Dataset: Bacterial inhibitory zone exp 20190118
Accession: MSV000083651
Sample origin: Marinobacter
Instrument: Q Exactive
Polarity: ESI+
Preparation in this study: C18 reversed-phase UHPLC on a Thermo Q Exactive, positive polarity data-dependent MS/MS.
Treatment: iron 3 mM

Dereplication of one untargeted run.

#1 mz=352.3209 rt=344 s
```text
100.1121 , 100.0 <C6H14N+>
256.2636 , 79.9 <C16H34NO+ (C6H8O lost)>
352.3213 , 41.3 <C22H42NO2+ (precursor)>
97.0649 , 23.6 <C6H9O+>
95.0856 , 21.4 <C7H11+>
83.0857 , 20.7 <C6H11+>
81.0700 , 15.9 <C6H9+>
253.2164 , 15.6 <C16H29O2+ (C6H13N lost)>
217.1954 , 15.4
109.1012 , 13.9 <C8H13+>
97.1013 , 11.8 <C7H13+>
101.0598 , 11.4 <C5H9O2+>
235.2060 , 10.4 <C16H27O+ (C6H15NO lost)>
133.1012 , 9.7 <C10H13+>
113.0597 , 9.6 <C6H9O2+>
147.1168 , 9.4 <C11H15+>
131.0704 , 8.6
123.0805 , 8.5
121.1012 , 8.1 <C9H13+>
123.1168 , 7.4 <C9H15+>
119.0857 , 7.3 <C9H11+>
135.1169 , 7.1 <C10H15+>
```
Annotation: Likely formula C22H41NO2 ([M+H]+, ion C22H42NO2+).

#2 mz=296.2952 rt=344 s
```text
296.2951 , 100.0 <C19H38NO+ (precursor)>
114.0914 , 14.1 <C6H12NO+ (C13H26 lost)>
128.1070 , 13.2 <C7H14NO+ (C12H24 lost)>
83.0857 , 11.4 <C6H11+>
97.1013 , 11.4 <C7H13+ (C12H25NO lost)>
100.0757 , 9.9 <C5H10NO+ (C14H28 lost)>
214.2166 , 9.3 <C13H28NO+ (C6H10 lost)>
142.1228 , 9.2 <C8H16NO+ (C11H22 lost)>
95.0856 , 6.3 <C7H11+>
85.1014 , 6.2 <C6H13+>
156.1384 , 5.8 <C9H18NO+ (C10H20 lost)>
81.0701 , 5.6 <C6H9+>
111.1168 , 5.4 <C8H15+ (C11H23NO lost)>
247.2422 , 5.1 <C18H31+ (CH7NO lost)>
109.1013 , 4.7 <C8H13+ (C11H25NO lost)>
135.1169 , 4.5 <C10H15+ (C9H23NO lost)>
121.1012 , 4.3 <C9H13+ (C10H25NO lost)>
170.1541 , 4.0 <C10H20NO+ (C9H18 lost)>
149.1326 , 3.3 <C11H17+ (C8H21NO lost)>
107.0856 , 3.1 <C8H11+ (C11H27NO lost)>
97.0649 , 3.1 <C6H9O+ (C13H29N lost)>
184.1698 , 3.1 <C11H22NO+ (C8H16 lost)>
```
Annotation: Likely formula C19H37NO ([M+H]+, ion C19H38NO+).

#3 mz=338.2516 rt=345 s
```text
338.2519 , 100.0 <C20H36NOS+ (precursor)>
195.1203 , 21.2 <C12H19S+ (C8H17NO lost)>
111.0264 , 18.0 <C6H7S+>
209.1360 , 14.0 <C13H21S+ (C7H15NO lost)>
293.1935 , 14.0 <C18H29OS+ (C2H7N lost)>
181.1046 , 8.1 <C11H17S+ (C9H19NO lost)>
97.0108 , 3.0 <C5H5S+>
275.1834 , 3.0 <C18H27S+ (C2H9NO lost)>
167.0891 , 2.6 <C10H15S+ (C10H21NO lost)>
265.1984 , 2.0 <C17H29S+ (C3H7NO lost)>
139.0576 , 1.8 <C8H11S+ (C12H25NO lost)>
83.0856 , 1.7 <C6H11+>
153.0734 , 1.7 <C9H13S+ (C11H23NO lost)>
97.0648 , 1.7 <C6H9O+>
142.1229 , 1.6 <C8H16NO+ (C12H20S lost)>
93.0700 , 1.4 <C7H9+>
125.0422 , 1.4 <C7H9S+>
79.0545 , 1.2 <C6H7+>
95.0856 , 1.2 <C7H11+>
256.2637 , 1.2 <C16H34NO+ (C4H2S lost)>
249.1671 , 1.2 <C16H25S+ (C4H11NO lost)>
156.1382 , 1.1 <C9H18NO+ (C11H18S lost)>
```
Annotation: Composition C20H36NOS+; not identified further.

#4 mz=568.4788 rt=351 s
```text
85.1014 , 100.0 <C6H13+>
103.0754 , 67.5 <C5H11O2+>
89.0599 , 61.3
271.2632 , 36.7 <C17H35O2+>
97.1012 , 19.2 <C7H13+>
147.1017 , 19.0 <C7H15O3+>
87.0807 , 17.9 <C5H11O+>
101.0598 , 16.3 <C5H9O2+>
227.2373 , 14.9 <C15H31O+>
99.1169 , 13.6 <C7H15+>
97.0649 , 13.4 <C6H9O+>
133.0860 , 12.6
131.1067 , 11.3 <C7H15O2+>
99.0442 , 11.3 <C5H7O2+>
123.0807 , 11.0
111.1170 , 10.6 <C8H15+>
83.0859 , 10.4 <C6H11+>
95.0856 , 10.1 <C7H11+>
169.1950 , 9.9 <C12H25+>
109.1014 , 8.5 <C8H13+>
113.0599 , 8.5 <C6H9O2+>
113.1325 , 8.4 <C8H17+>
```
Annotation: Likely formula C30H62O8 ([M+NH4]+, ion C30H66NO8+).
Possible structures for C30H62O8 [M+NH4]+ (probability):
CCCCCCCCCCCCOCC(C)OCC(C)OCC(C)OCC(C)OCCOCCOCCO (0.18)
CCCCCCCCCCCCCOCC(C)OCC(C)OCC(C)OCCOCCOCCOCCO (0.06)
CCCCCCCCCCCCCCOCC(C)OCC(C)OCCOCCOCCOCCOCCO (0.03)
other (0.73)

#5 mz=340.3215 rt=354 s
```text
340.3213 , 100.0 <C21H42NO2+ (precursor)>
95.0855 , 88.5 <C7H11+>
109.1012 , 62.2 <C8H13+>
312.3262 , 53.1 <C20H42NO+ (CO lost)>
281.2841 , 47.5 <C19H37O+ (C2H5NO lost)>
81.0700 , 38.0 <C6H9+>
97.1012 , 35.6 <C7H13+>
99.0441 , 33.5 <C5H7O2+>
83.0857 , 32.9 <C6H11+>
322.3107 , 30.8 <C21H40NO+ (H2O lost)>
111.0803 , 29.3 <C7H11O+>
113.0599 , 23.2 <C6H9O2+>
299.3114 , 22.4
123.1168 , 22.2 <C9H15+>
298.3101 , 22.2 <C19H40NO+ (C2H2O lost)>
97.0649 , 18.7 <C6H9O+>
294.3155 , 17.7 <C20H40N+ (CH2O2 lost)>
111.1168 , 14.8 <C8H15+>
83.0493 , 14.4 <C5H7O+>
85.1013 , 13.1 <C6H13+>
85.0649 , 12.2 <C5H9O+>
123.0805 , 10.9
```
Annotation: Composition C21H42NO2+; not identified further.

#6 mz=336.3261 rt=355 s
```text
336.3263 , 100.0 <C22H42NO+ (precursor)>
83.0857 , 19.3 <C6H11+>
100.1121 , 12.9 <C6H14N+>
254.2481 , 8.1 <C16H32NO+ (C6H10 lost)>
97.0648 , 7.1 <C6H9O+>
97.1013 , 6.4 <C7H13+>
95.0856 , 5.6 <C7H11+>
135.1168 , 3.9 <C10H15+>
100.0758 , 3.9 <C5H10NO+>
219.2112 , 3.8 <C16H27+ (C6H15NO lost)>
81.0701 , 3.6 <C6H9+>
123.0804 , 3.5
115.0754 , 3.3
121.1012 , 3.3 <C9H13+>
114.0914 , 3.3 <C6H12NO+>
101.0598 , 3.3
111.0805 , 3.0 <C7H11O+>
109.1013 , 2.8 <C8H13+>
149.1326 , 2.5 <C11H17+ (C11H25NO lost)>
107.0856 , 2.4 <C8H11+>
111.1169 , 2.4 <C8H15+>
237.2213 , 2.3 <C16H29O+ (C6H13N lost)>
```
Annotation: Tentative composition C22H42NO+.

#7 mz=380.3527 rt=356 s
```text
100.1121 , 100.0 <C6H14N+>
380.3525 , 41.2 <C24H46NO2+ (precursor)>
83.0857 , 25.9 <C6H11+>
95.0856 , 17.4 <C7H11+>
284.2951 , 16.9 <C18H38NO+ (C6H8O lost)>
97.1012 , 14.8 <C7H13+>
281.2478 , 13.5 <C18H33O2+ (C6H13N lost)>
81.0701 , 11.1 <C6H9+>
245.2264 , 10.7
97.0649 , 10.6 <C6H9O+>
99.0441 , 10.3 <C5H7O2+>
109.1012 , 9.7 <C8H13+>
263.2372 , 7.2 <C18H31O+ (C6H15NO lost)>
111.1169 , 6.9 <C8H15+>
113.0597 , 6.7 <C6H9O2+>
121.1014 , 6.1 <C9H13+>
123.1168 , 6.0 <C9H15+>
133.1014 , 6.0 <C10H13+>
123.0804 , 5.9
147.1169 , 5.9 <C11H15+>
119.0855 , 5.5 <C9H11+>
101.0597 , 5.3 <C5H9O2+>
```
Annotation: Tentative composition C24H46NO2+.

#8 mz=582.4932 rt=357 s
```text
284.2950 , 100.0 <C18H38NO+>
85.1013 , 90.5 <C6H13+>
285.3000 , 84.6
103.0754 , 61.8 <C5H11O2+>
89.0598 , 38.1
271.2633 , 29.7 <C17H35O2+>
227.2370 , 21.3 <C15H31O+>
99.1169 , 16.2 <C7H15+>
87.0806 , 14.9 <C5H11O+>
117.0911 , 13.8 <C6H13O2+>
147.1016 , 13.2 <C7H15O3+>
97.1012 , 12.2 <C7H13+>
111.1168 , 11.2 <C8H15+>
161.1174 , 9.6 <C8H17O3+>
113.1324 , 9.0 <C8H17+>
131.1067 , 8.9 <C7H15O2+>
101.0598 , 8.5 <C5H9O2+>
169.1952 , 8.5 <C12H25+>
205.1435 , 6.5 <C10H21O4+>
83.0857 , 6.2 <C6H11+>
145.1227 , 6.1 <C8H17O2+>
117.0700 , 5.9 <C9H9+>
```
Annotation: Composition C31H68NO8+; not identified further.

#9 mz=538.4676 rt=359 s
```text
85.1013 , 100.0 <C6H13+>
103.0754 , 52.4 <C5H11O2+>
117.0910 , 21.1 <C6H13O2+>
271.2632 , 20.8 <C17H35O2+>
285.2789 , 17.8 <C18H37O2+>
227.2371 , 17.2 <C15H31O+>
87.0806 , 14.8 <C5H11O+>
89.0599 , 14.6
99.1169 , 12.9 <C7H15+>
97.1012 , 12.6 <C7H13+>
161.1174 , 10.4 <C8H17O3+>
111.1169 , 9.2 <C8H15+>
521.4426 , 8.1 <C29H61O7+ (NH3 lost)>
113.1326 , 7.5 <C8H17+>
169.1951 , 7.4 <C12H25+>
101.0597 , 7.0 <C5H9O2+>
83.0857 , 6.1 <C6H11+>
145.1225 , 5.9 <C8H17O2+>
97.0649 , 5.9 <C6H9O+>
329.3057 , 5.6
299.2947 , 5.1
123.0806 , 5.0
```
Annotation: Likely formula C29H60O7 ([M+NH4]+, ion C29H64NO7+).

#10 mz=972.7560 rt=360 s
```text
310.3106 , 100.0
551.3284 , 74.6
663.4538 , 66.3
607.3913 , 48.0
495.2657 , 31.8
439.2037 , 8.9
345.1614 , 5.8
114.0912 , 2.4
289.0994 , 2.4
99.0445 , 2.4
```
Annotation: Unassigned.

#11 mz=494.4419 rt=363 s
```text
85.1013 , 100.0 <C6H13+>
117.0910 , 29.3 <C6H13O2+>
285.2792 , 18.3
89.0597 , 14.2
227.2373 , 14.2 <C15H31O+>
99.1169 , 13.3 <C7H15+>
97.0649 , 12.5 <C6H9O+>
103.0752 , 12.2 <C5H11O2+>
99.0440 , 10.7 <C5H7O2+>
97.1011 , 10.2 <C7H13+>
477.4150 , 9.3 <C27H57O6+ (NH3 lost)>
123.0804 , 9.3
113.1327 , 8.1 <C8H17+>
83.0857 , 6.9 <C6H11+>
336.8018 , 6.7
115.0756 , 6.2 <C6H11O2+>
111.1170 , 6.1 <C8H15+>
147.1012 , 5.8 <C7H15O3+>
101.0599 , 5.7 <C5H9O2+>
299.2918 , 5.3
169.1950 , 5.3 <C12H25+>
113.0598 , 5.0 <C6H9O2+>
```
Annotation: Likely formula C27H56O6 ([M+NH4]+, ion C27H60NO6+).
Possible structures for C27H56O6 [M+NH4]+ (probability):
CCCCCCCCCCCCOCC(C)OCC(C)OCC(C)OCC(C)OCC(C)O (in silico) (0.20)
CCCCCCCCCCCCOC(C)COC(C)COC(C)COC(C)COC(C)CO (0.07)
other (0.73)

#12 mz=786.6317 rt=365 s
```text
85.1014 , 100.0 <C6H13+>
89.0599 , 69.3
103.0754 , 62.5 <C5H11O2+>
271.2631 , 29.2 <C17H35O2+>
147.1017 , 18.9 <C7H15O3+>
87.0806 , 17.2 <C5H11O+>
97.1013 , 14.8 <C7H13+>
227.2363 , 14.7 <C15H31O+>
111.1170 , 13.3 <C8H15+>
101.0597 , 13.2 <C5H9O2+>
285.2771 , 12.9
131.1066 , 12.5 <C7H15O2+>
99.1170 , 11.3 <C7H15+>
117.0910 , 10.8 <C6H13O2+>
329.3044 , 10.4 <C20H41O3+>
133.0858 , 9.8
113.1326 , 9.1 <C8H17+>
786.6276 , 8.7 <C41H88NO12+ (precursor)>
364.3580 , 8.2 <C24H46NO+>
95.0854 , 7.3 <C7H11+>
87.0442 , 7.0 <C4H7O2+>
169.1954 , 6.7 <C12H25+>
```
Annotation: Likely formula C41H84O12 ([M+NH4]+, ion C41H88NO12+). Likely class: Organooxygen compounds.

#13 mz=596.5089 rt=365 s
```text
85.1013 , 100.0 <C6H13+>
103.0755 , 51.0 <C5H11O2+>
117.0700 , 31.7 <C9H9+>
117.0910 , 22.0 <C6H13O2+>
285.2789 , 20.2 <C18H37O2+>
227.2371 , 19.6 <C15H31O+>
89.0598 , 16.3
271.2632 , 14.0 <C17H35O2+>
99.1169 , 13.5 <C7H15+>
97.1013 , 13.3 <C7H13+>
87.0806 , 11.4 <C5H11O+>
161.1177 , 10.2 <C8H17O3+>
111.1169 , 9.6 <C8H15+>
113.1325 , 9.0 <C8H17+>
83.0857 , 9.0 <C6H11+>
299.2951 , 8.5 <C19H39O2+>
101.0598 , 8.4 <C5H9O2+>
118.0734 , 7.6
147.1016 , 7.1 <C7H15O3+>
169.1948 , 6.9 <C12H25+>
298.3117 , 5.9 <C19H40NO+>
145.1223 , 5.7 <C8H17O2+>
```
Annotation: Likely formula C32H66O8 ([M+NH4]+, ion C32H70NO8+).

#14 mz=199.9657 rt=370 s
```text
199.9657 , 100.0 <C7H6NS3+ (precursor)>
165.9781 , 47.0 <C7H4NS2+ (H2S lost)>
166.9859 , 40.7 <C7H5NS2+•>
```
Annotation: Likely formula C7H5NS3 ([M+H]+, ion C7H6NS3+).
Possible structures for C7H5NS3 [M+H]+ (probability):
2-(disulfanyl)-1,3-benzothiazole, SSc1nc2ccccc2s1 (0.31)
other (0.69)

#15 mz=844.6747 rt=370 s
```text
85.1014 , 100.0 <C6H13+>
89.0599 , 75.7
103.0754 , 72.3 <C5H11O2+>
271.2634 , 30.2 <C17H35O2+>
147.1015 , 24.0 <C7H15O3+>
117.0699 , 22.2 <C9H9+>
101.0598 , 21.3 <C5H9O2+>
97.1013 , 18.8 <C7H13+>
87.0808 , 18.4 <C5H11O+>
111.1170 , 15.1 <C8H15+>
131.1067 , 14.5 <C7H15O2+>
285.2792 , 14.5 <C18H37O2+>
133.0859 , 13.9
99.1169 , 12.8 <C7H15+>
227.2372 , 11.6 <C15H31O+>
113.1325 , 11.1 <C8H17+>
117.0910 , 10.6 <C6H13O2+>
83.0857 , 10.4 <C6H11+>
87.0440 , 9.8 <C4H7O2+>
145.1225 , 9.1 <C8H17O2+>
119.0855 , 8.9 <C9H11+>
844.6672 , 8.0 <C44H94NO13+ (precursor)>
```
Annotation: Likely formula C44H90O13 ([M+NH4]+, ion C44H94NO13+).

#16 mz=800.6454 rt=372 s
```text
85.1013 , 100.0 <C6H13+>
89.0598 , 70.2
103.0755 , 62.3 <C5H11O2+>
271.2631 , 33.9 <C17H35O2+>
87.0805 , 25.9 <C5H11O+>
111.1168 , 17.9 <C8H15+>
131.1067 , 17.6 <C7H15O2+>
101.0595 , 17.0 <C5H9O2+>
97.1015 , 16.5 <C7H13+>
117.0907 , 15.9 <C6H13O2+>
83.0855 , 14.0 <C6H11+>
99.1169 , 13.5 <C7H15+>
285.2782 , 12.8 <C18H37O2+>
227.2372 , 10.7 <C15H31O+>
329.3057 , 9.6 <C20H41O3+>
113.1325 , 9.5 <C8H17+>
147.1016 , 9.4 <C7H15O3+>
87.0442 , 9.1 <C4H7O2+>
343.3199 , 8.9 <C21H43O3+>
161.1173 , 7.7 <C8H17O3+>
81.0700 , 7.2 <C6H9+>
169.1953 , 6.9 <C12H25+>
```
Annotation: Likely formula C42H86O12 ([M+NH4]+, ion C42H90NO12+). Likely class: Organooxygen compounds.

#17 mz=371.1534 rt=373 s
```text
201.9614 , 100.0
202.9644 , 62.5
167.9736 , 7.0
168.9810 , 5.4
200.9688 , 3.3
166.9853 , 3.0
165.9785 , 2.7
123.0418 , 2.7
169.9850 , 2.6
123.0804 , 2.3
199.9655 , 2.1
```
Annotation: Unassigned.

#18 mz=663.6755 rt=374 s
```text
312.3264 , 100.0 <C20H42NO+>
352.3578 , 46.7 <C23H46NO+>
270.2794 , 21.8 <C17H36NO+>
495.2657 , 3.1
```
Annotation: Likely formula C43H86N2O2 ([M+H]+, ion C43H87N2O2+).
Possible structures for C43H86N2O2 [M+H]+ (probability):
N-[1-(icosanoylamino)propyl]icosanamide, CCCCCCCCCCCCCCCCCCCC(=O)NC(CC)NC(=O)CCCCCCCCCCCCCCCCCCC (0.42)
other (0.58)

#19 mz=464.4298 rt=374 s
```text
85.1013 , 100.0 <C6H13+>
464.4260 , 48.0 <C26H58NO5+ (precursor)>
117.0911 , 30.4 <C6H13O2+>
255.2685 , 19.6 <C17H35O+>
97.0649 , 17.1 <C6H9O+>
313.3096 , 16.4
89.0599 , 13.3
447.4066 , 12.5 <C26H55O5+ (NH3 lost)>
99.0442 , 12.4 <C5H7O2+>
123.0805 , 11.9
99.1169 , 11.6 <C7H15+>
197.2265 , 9.1 <C14H29+>
97.1013 , 8.6 <C7H13+>
115.0753 , 8.3 <C6H11O2+>
83.0858 , 8.3 <C6H11+>
101.0598 , 8.1 <C5H9O2+>
113.0596 , 7.0 <C6H9O2+>
113.1329 , 6.3 <C8H17+>
111.1170 , 5.8 <C8H15+>
125.1330 , 5.8 <C9H17+>
127.1483 , 5.4 <C9H19+>
111.0805 , 5.2 <C7H11O+>
```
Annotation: Likely formula C26H54O5 ([M+NH4]+, ion C26H58NO5+).
Possible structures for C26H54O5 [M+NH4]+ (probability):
CCCCCCCCCCCCCCOCC(C)OCC(C)OCC(C)OCC(C)O (in silico) (0.19)
other (0.81)

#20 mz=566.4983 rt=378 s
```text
85.1014 , 100.0 <C6H13+>
103.0754 , 64.1 <C5H11O2+>
299.2948 , 30.0 <C19H39O2+>
117.0912 , 25.9 <C6H13O2+>
311.3161 , 21.5
282.2777 , 21.2 <C18H36NO+>
97.0648 , 19.8 <C6H9O+>
283.2830 , 19.5
87.0805 , 18.8 <C5H11O+>
97.1012 , 18.6 <C7H13+>
83.0857 , 17.7 <C6H11+>
310.3065 , 17.7
255.2686 , 14.6 <C17H35O+>
111.1169 , 14.3 <C8H15+>
101.0599 , 13.3 <C5H9O2+>
99.1170 , 12.7 <C7H15+>
548.5792 , 12.6
197.2260 , 11.0 <C14H29+>
99.0441 , 11.0 <C5H7O2+>
113.1325 , 10.2 <C8H17+>
267.2684 , 10.0 <C18H35O+>
95.0858 , 9.9 <C7H11+>
```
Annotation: Composition C31H68NO7+; not identified further.

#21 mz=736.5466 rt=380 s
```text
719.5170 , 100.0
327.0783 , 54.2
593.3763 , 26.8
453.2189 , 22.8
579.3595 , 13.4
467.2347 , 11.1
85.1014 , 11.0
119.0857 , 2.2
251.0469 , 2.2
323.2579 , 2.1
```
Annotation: No confident match or formula.

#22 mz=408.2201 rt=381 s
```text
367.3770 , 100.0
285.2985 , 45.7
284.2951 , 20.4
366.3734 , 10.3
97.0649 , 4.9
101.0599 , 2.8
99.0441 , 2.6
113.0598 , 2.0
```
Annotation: Unknown.

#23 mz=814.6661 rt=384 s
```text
85.1014 , 100.0 <C6H13+>
103.0755 , 74.1 <C5H11O2+>
89.0599 , 60.9
117.0698 , 29.2 <C9H9+>
366.3745 , 27.0 <C24H48NO+>
299.2943 , 22.4 <C19H39O2+>
97.1013 , 21.0 <C7H13+>
87.0805 , 20.8 <C5H11O+>
99.1168 , 20.1 <C7H15+>
83.0857 , 16.9 <C6H11+>
101.0599 , 13.1 <C5H9O2+>
131.1067 , 12.4 <C7H15O2+>
147.1014 , 12.3 <C7H15O3+>
111.1168 , 11.8 <C8H15+>
117.0911 , 10.8 <C6H13O2+>
123.0805 , 10.8
271.2625 , 9.6 <C17H35O2+>
343.3189 , 8.7 <C21H43O3+>
95.0855 , 8.1 <C7H11+>
324.3258 , 7.7 <C21H42NO+>
284.2941 , 7.3 <C18H38NO+>
97.0651 , 7.2 <C6H9O+>
```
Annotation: Composition C43H92NO12+; not identified further.

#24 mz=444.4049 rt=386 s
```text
203.1279 , 100.0 <C10H19O4+>
139.1118 , 26.2 <C9H15O+>
121.1012 , 13.4 <C9H13+>
185.1173 , 11.9 <C10H17O3+>
338.3420 , 5.2 <C22H44NO+ (C4H10O3 lost)>
81.0701 , 4.3 <C6H9+>
315.2534 , 3.3
256.2637 , 3.1
97.0649 , 2.8
149.0963 , 2.8
95.0856 , 2.6
112.1122 , 2.6
97.1012 , 2.5
111.1169 , 2.4
93.0700 , 2.4
```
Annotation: Likely formula C26H50O4 ([M+NH4]+, ion C26H54NO4+).
Possible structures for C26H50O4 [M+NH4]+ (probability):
Dioctyl sebacate, CCCCCCCCOC(=O)CCCCCCCCC(=O)OCCCCCCCC (0.27)
dioctan-3-yl decanedioate, CCCCCC(CC)OC(=O)CCCCCCCCC(=O)OC(CC)CCCCC (0.06)
10-O-octan-3-yl 1-O-octyl decanedioate, CCCCCCCCOC(=O)CCCCCCCCC(=O)OC(CC)CCCCC (0.05)
bis (2ethylhexyl) sebacate, CCCCC(CC)COC(=O)CCCCCCCCC(=O)OCC(CC)CCCC (0.05)
dioctan-2-yl decanedioate, CCCCCCC(C)OC(=O)CCCCCCCCC(=O)OC(C)CCCCCC (0.04)
other (0.53)

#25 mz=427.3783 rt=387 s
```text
203.1279 , 100.0 <C10H19O4+>
139.1119 , 34.2 <C9H15O+>
121.1013 , 21.1 <C9H13+>
185.1174 , 8.2 <C10H17O3+>
81.0702 , 7.4 <C6H9+>
123.0805 , 5.6
97.0649 , 5.2 <C6H9O+>
95.0856 , 5.1 <C7H11+>
97.1015 , 4.1 <C7H13+>
93.0698 , 3.7
209.0784 , 3.5
111.1170 , 3.5
123.0418 , 3.1
149.0964 , 3.0
237.1090 , 2.6
99.0443 , 2.4
167.1070 , 2.3
83.0494 , 2.2
113.0597 , 2.2
267.1207 , 2.1
107.0858 , 2.0
```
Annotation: Likely formula C26H50O4 ([M+H]+, ion C26H51O4+). Likely class: Fatty Acyls.
Possible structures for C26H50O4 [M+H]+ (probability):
bis (2ethylhexyl) sebacate, CCCCC(CC)COC(=O)CCCCCCCCC(=O)OCC(CC)CCCC (0.23)
Dioctyl sebacate, CCCCCCCCOC(=O)CCCCCCCCC(=O)OCCCCCCCC (0.09)
10-O-(2-ethylhexyl) 1-O-octyl decanedioate, CCCCCCCCOC(=O)CCCCCCCCC(=O)OCC(CC)CCCC (0.05)
bis(6-methylheptyl) decanedioate, CC(C)CCCCCOC(=O)CCCCCCCCC(=O)OCCCCCC(C)C (0.04)
other (0.59)
